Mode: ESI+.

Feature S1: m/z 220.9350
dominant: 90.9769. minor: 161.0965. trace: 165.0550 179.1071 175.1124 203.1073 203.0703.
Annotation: No confident match or formula. Retention 0.6 min.

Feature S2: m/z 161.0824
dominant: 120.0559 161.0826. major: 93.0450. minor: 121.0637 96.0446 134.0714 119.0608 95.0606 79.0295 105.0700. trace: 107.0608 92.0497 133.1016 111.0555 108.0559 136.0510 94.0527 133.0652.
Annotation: Composition C8H9N4+; not identified further. (p = 0.97). Retention 0.4 min.

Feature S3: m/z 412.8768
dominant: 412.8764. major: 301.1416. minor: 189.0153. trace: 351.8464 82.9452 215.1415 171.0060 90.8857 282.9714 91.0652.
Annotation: No confident match or formula. Retention 0.6 min.

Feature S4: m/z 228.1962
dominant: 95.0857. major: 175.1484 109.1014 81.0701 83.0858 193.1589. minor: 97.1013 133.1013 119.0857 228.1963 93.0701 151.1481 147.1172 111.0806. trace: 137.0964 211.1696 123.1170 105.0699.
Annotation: Composition C13H26NO2+; not identified further. (p = 1.00). Retention 8.2 min.

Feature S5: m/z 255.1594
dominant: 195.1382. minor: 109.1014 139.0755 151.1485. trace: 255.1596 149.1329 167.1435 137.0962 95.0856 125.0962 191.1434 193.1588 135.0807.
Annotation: Composition C14H23O4+; not identified further. (p = 0.99). Retention 8.5 min.

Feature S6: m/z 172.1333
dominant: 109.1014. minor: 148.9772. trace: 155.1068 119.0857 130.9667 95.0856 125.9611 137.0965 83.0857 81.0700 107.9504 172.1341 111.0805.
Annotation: Ion C9H18NO2+, likely [M+NH4]+ of C9H14O2; structure open. (p = 0.81). Retention 4.4 min.

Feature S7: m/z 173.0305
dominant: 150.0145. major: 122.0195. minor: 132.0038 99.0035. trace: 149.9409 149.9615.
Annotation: Not annotated. Retention 0.6 min.

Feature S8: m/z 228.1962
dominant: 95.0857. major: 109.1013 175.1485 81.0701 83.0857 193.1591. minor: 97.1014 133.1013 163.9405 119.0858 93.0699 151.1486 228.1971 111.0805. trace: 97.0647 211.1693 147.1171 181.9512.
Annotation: Composition C13H26NO2+; not identified further. (p = 1.00). Retention 8.1 min.

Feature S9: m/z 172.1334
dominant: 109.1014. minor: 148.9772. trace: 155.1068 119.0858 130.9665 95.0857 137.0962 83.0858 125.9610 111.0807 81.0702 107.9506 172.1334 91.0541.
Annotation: Composition C9H18NO2+; not identified further. (p = 1.00). Retention 3.9 min.

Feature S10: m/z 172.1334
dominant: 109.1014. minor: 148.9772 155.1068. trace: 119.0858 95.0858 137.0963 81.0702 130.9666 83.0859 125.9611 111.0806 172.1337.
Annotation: Peaks explained: 155.1068 C9H15O2+, 137.0963 C9H13O+, 119.0858 C9H11+, 109.1014 C8H13+, 95.0858 C7H11+, 81.0702 C6H9+. Composition C9H18NO2+; not identified further. (p = 1.00). Retention 4.2 min.

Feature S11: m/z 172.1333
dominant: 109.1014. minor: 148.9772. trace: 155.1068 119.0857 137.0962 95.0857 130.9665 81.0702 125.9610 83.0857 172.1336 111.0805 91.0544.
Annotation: Composition C9H18NO2+; not identified further. (p = 1.00). Retention 4.3 min.

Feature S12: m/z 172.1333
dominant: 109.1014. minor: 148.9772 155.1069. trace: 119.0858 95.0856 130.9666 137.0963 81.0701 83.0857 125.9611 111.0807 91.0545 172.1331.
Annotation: Composition C9H18NO2+; not identified further. (p = 1.00). Retention 4.0 min.

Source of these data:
Mass spectrometer: Q Exactive
Run type: blank
Dataset: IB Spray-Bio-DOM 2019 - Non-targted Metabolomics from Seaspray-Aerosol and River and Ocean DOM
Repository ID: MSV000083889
